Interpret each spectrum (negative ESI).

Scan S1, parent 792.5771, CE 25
strong (>30%): 281.249 [C18H33O2-] 255.233 [C16H31O2-] 744.552
medium (5-30%): 303.233 [C20H31O2-] 305.248 [C20H33O2-] 279.235 283.265 [C18H35O2-] 306.252 256.237 269.250 253.218 [C16H29O2-] 734.561 302.206 307.256 521.972 328.190 [C13H31NO6P-] 248.156
Call: [M+HCOO]- of PC 33:0, C41H82NO8P. (p = 0.95). RT 9.7 min.

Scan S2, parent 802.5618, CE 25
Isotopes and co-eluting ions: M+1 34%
strong (>30%): 283.265 [C18H35O2-] 281.248 [C18H33O2-] 701.516 [C42H72NO5P-•] 419.257 [C21H40O6P-] 267.233 [C17H31O2-] 152.995 [C3H6O5P-] 279.233 [C18H31O2-] 742.564
medium (5-30%): 437.269 [C28H37O4-] 78.957 253.218 [C16H29O2-] 453.042 203.056 [C8H11O6-] 249.136 [C14H19NO3-•] 307.266 96.023
Call: Ion C43H81NO10P-, likely [M-H]- of C43H82NO10P; structure open. Likely class: Glycerophospholipids. (p = 0.94). RT 9.7 min.
Chance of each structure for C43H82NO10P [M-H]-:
- CCCCCCCCC=CCCCCCCCC(=O)OC(COC(=O)CCCCCCCCCCCCCCCCC)COP(=O)(O)OCCNCC(=O)O, p=30%
- CCCCCCCCC=CCCCCCCCC(=O)OC(COC(=O)CCCCCCCCCCCCCCCCC)COP(=O)(O)OCC(NC)C(=O)O, p=4%
- PT(18:0/18:1(9Z)), CCCCCCCCC=CCCCCCCCC(=O)OC(COC(=O)CCCCCCCCCCCCCCCCC)COP(=O)(O)OC(C)C(N)C(=O)O, p=3%
- none of these, p=63%

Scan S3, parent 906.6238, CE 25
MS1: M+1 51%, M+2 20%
strong (>30%): 281.249 [C18H33O2-] 329.249 846.598 112.984 357.281 [C24H37O2-] 309.280 [C20H37O2-]
medium (5-30%): 255.233 [C16H31O2-] 168.043 [C4H11NO4P-] 904.074 374.083 224.041 176.954 83.866 167.817
Call: phosphatidylcholine; PC 42:6; C50H88NO8P; [M+HCOO]-. Only the total of carbons and double bonds is known. RT 9.6 min.

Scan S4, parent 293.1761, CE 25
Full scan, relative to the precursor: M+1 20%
strong (>30%): 236.105 [C13H16O4-•] 221.155 [C14H21O2- (loss of C3H4O2)]
medium (5-30%): 293.176 [C17H25O4- precursor] 220.146 [C14H20O2-•] 193.159 [C13H21O-]
Call: The ion is C17H25O4-. (p = 1.00). RT 9.7 min.

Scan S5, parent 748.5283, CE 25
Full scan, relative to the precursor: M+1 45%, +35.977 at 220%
strong (>30%): 301.217 [C20H29O2-] 748.526 [C43H75NO7P- precursor]
medium (5-30%): 464.315 [C23H47NO6P-] 257.228 [C19H29-] 329.249 [C22H33O2-] 446.303 [C23H45NO5P-] 303.234 301.183
Call: Ion C43H75NO7P-, likely [M-H]- of C43H76NO7P; structure open. (p = 0.97). RT 9.8 min.

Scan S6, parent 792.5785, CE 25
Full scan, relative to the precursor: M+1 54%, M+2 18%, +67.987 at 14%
strong (>30%): 305.249 [C20H33O2-] 269.249 [C17H33O2-] 255.233 [C16H31O2-] 732.553 [C40H79NO8P- (loss of C2H4O2)]
medium (5-30%): 724.526 436.283 [C21H43NO6P-] 241.217 [C15H29O2-] 580.449 303.233 [C20H31O2-] 281.248 [C18H33O2-] 580.529 331.265 [C22H35O2-]
weak (<5%): 357.280 [C24H37O2-]
Call: phosphatidylcholine; PC 16:0_17:0; C41H82NO8P; [M+HCOO]-. RT 9.7 min.

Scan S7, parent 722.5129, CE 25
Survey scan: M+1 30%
strong (>30%): 303.233 [C20H31O2-]
medium (5-30%): 436.284 [C21H43NO6P-] 722.512 [C41H73NO7P- precursor] 259.244 [C19H31-] 464.055 194.867 552.575 518.284 574.502
weak (<5%): 88.929
Call: Ion C41H73NO7P-, likely [M-H]- of C41H74NO7P; structure open. (p = 0.97). RT 9.6 min.

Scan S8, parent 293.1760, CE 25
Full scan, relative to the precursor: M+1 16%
strong (>30%): 236.105 [C13H16O4-•] 221.154 [C14H21O2- (loss of C3H4O2)]
medium (5-30%): 293.177 [C17H25O4- precursor] 220.147 [C14H20O2-•] 193.160 [C13H21O-] 249.185 [C16H25O2- (loss of CO2)]
Call: The ion is C17H25O4-. (p = 1.00). RT 9.6 min.

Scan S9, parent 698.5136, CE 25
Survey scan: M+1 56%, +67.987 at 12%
strong (>30%): 279.233 [C18H31O2-]
medium (5-30%): 698.513 [C39H73NO7P- precursor] 436.286 253.217 [C16H29O2-] 580.525
weak (<5%): 580.450 [C34H63NO4P-]
Call: Ion C39H73NO7P-, likely [M-H]- of C39H74NO7P; structure open. (p = 0.97). RT 9.7 min.

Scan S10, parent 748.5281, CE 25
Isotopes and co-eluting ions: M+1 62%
strong (>30%): 301.217 [C20H29O2-] 303.233 [C20H31O2-] 329.248 [C22H33O2-] 748.528 [C43H75NO7P- precursor]
medium (5-30%): 257.227 [C19H29-] 464.313 [C23H47NO6P-] 446.304 [C23H45NO5P-] 462.301 436.284 [C21H43NO6P-]
weak (<5%): 140.011 203.180 [C15H23-]
Call: The ion is C43H75NO7P-. Likely class: Glycerophospholipids. (p = 1.00). RT 9.5 min.

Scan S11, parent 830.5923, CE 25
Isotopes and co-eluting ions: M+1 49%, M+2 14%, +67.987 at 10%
strong (>30%): 281.249 [C18H33O2-]
medium (5-30%): 770.570 [C43H81NO8P- (loss of C2H4O2)]
weak (<5%): 506.325 [C25H49NO7P-]
Call: Level 3: PC 18:1_18:1 | C44H84NO8P | [M+HCOO]-. RT 9.7 min.

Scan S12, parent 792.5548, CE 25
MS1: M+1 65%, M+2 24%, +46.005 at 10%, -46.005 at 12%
strong (>30%): 329.249 [C22H33O2-] 283.264 [C18H35O2-] 303.233 [C20H31O2-]
medium (5-30%): 269.248 [C17H33O2-] 792.556 [C45H79NO8P- precursor] 255.233 [C16H31O2-] 309.280 [C20H37O2-] 305.248 [C20H33O2-] 732.556 480.309 [C23H47NO7P-] 285.260 140.011 [C2H7NO4P-] 724.526 [C41H75NO7P- (loss of C4H4O)]
weak (<5%): 196.038 [C5H11NO5P-]
Call: Level 3: PE 40:5 | C45H80NO8P | [M-H]-. RT 9.8 min.

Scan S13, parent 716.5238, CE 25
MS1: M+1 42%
strong (>30%): 255.233 [C16H31O2-] 281.249 [C18H33O2-]
medium (5-30%): 716.524 [C39H75NO8P- precursor]
Call: Level 3: PE 16:0_18:1 | C39H76NO8P | [M-H]-. RT 9.7 min.

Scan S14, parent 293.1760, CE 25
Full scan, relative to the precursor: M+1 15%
strong (>30%): 236.105 [C13H16O4-•] 221.154 [C14H21O2- (loss of C3H4O2)]
medium (5-30%): 293.176 [C17H25O4- precursor] 220.146 [C14H20O2-•] 193.159 [C13H21O-]
weak (<5%): 236.081
Call: The ion is C17H25O4-. (p = 1.00). RT 9.9 min.

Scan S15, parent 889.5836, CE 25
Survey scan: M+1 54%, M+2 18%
strong (>30%): 889.579 [C47H86O13P- precursor] 307.264 [C20H35O2-] 283.264 [C18H35O2-] 102.956
medium (5-30%): 241.012 [C6H10O8P-] 419.257 [C21H40O6P-] 581.307 152.995 [C3H6O5P-] 223.001 [C6H8O7P-] 297.038 [C9H14O9P-] 129.975
weak (<5%): 78.957 599.325 765.828 443.258 557.482 232.256 269.052
Call: Fragments are those of a phosphatidylinositol. Mass fits PI 18:0_20:2, C47H87O13P, as [M-H]-. RT 9.7 min.

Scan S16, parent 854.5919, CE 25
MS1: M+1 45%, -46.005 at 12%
strong (>30%): 303.233 [C20H31O2-] 794.571 [C45H81NO8P- (loss of C2H4O2)] 283.265 [C18H35O2-]
medium (5-30%): 281.248 [C18H33O2-] 305.249 [C20H33O2-] 168.043 [C4H11NO4P-] 718.530 303.200 282.251 259.243 [C19H31-] 508.336
weak (<5%): 680.133 83.020
Call: Fragments are those of a phosphatidylcholine. Mass fits PC 18:0_20:4, C46H84NO8P, as [M+HCOO]-. Double-bond positions are not determined. RT 9.7 min.

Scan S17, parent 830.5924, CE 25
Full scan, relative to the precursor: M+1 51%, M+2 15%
strong (>30%): 281.249 [C18H33O2-] 279.233 [C18H31O2-] 770.570 [C43H81NO8P- (loss of C2H4O2)]
medium (5-30%): 283.264 [C18H35O2-]
weak (<5%): 506.326 [C25H49NO7P-]
Call: phosphatidylcholine; PC 18:1_18:1; C44H84NO8P; [M+HCOO]-. Chain lengths come from the fragments; sn-positions and double-bond positions are open. RT 9.8 min.

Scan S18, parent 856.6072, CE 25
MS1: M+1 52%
strong (>30%): 279.233 [C18H31O2-] 281.249 [C18H33O2-] 307.264 [C20H35O2-] 796.586 [C45H83NO8P- (loss of C2H4O2)] 309.280 [C20H37O2-]
medium (5-30%): 534.359 255.234 [C16H31O2-] 168.042 [C4H11NO4P-]
weak (<5%): 333.279 [C22H37O2-] 279.264 224.070 [C7H15NO5P-] 532.341 [C27H51NO7P-] 546.273
Call: Level 3: PC 38:3 | C46H86NO8P | [M+HCOO]-. RT 9.9 min.

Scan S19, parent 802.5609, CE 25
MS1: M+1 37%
strong (>30%): 281.249 [C18H33O2-]
medium (5-30%): 742.542 283.264 [C18H35O2-] 419.257 [C21H40O6P-] 279.234 [C18H31O2-] 701.513 [C39H74O8P-] 152.995 [C3H6O5P-] 282.254 437.267 [C21H42O7P-] 293.248 [C19H33O2-] 267.233 [C17H31O2-] 255.235 78.957 253.219 417.238 297.281 [C19H37O2-] 100.094
weak (<5%): 341.200
Call: The ion is C43H81NO10P-. Likely class: Glycerophospholipids. (p = 0.99). RT 9.9 min.

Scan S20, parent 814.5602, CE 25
strong (>30%): 305.249 [C20H33O2-] 727.529 [C41H76O8P- (loss of C3H5NO2)] 754.575 152.995 [C3H6O5P-]
medium (5-30%): 283.264 [C18H35O2-] 281.248 [C18H33O2-] 419.255 [C21H40O6P-] 309.280 [C20H37O2-] 78.957 279.233 [C18H31O2-] 445.271 [C23H42O6P-] 307.264 [C20H35O2-] 96.958 466.333 814.560 [C44H81NO10P- precursor] 277.216 437.266 [C21H42O7P-]
weak (<5%): 311.296 [C20H39O2-] 528.294 [C23H47NO10P-] 463.287 448.315 417.244 [C28H33O3-] 99.132
Call: [M-H]- of PS 38:2, C44H82NO10P. (p = 0.91). RT 9.7 min.

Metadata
MS platform: Thermo Q Exactive Orbitrap
Preparation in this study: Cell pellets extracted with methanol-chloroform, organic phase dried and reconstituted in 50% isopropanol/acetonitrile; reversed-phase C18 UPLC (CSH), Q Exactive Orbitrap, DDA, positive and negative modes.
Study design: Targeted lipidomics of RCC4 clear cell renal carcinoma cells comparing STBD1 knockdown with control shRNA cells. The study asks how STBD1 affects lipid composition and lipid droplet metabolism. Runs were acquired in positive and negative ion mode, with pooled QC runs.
Method: negative ion mode
Run type: pooled QC
This injection: material: Renal cancer cells (RCC4)
Data set: Targeted Lipidomic Profiling of STBD1 Knockdown in Clear Cell Renal Carcinoma Cells
Accession: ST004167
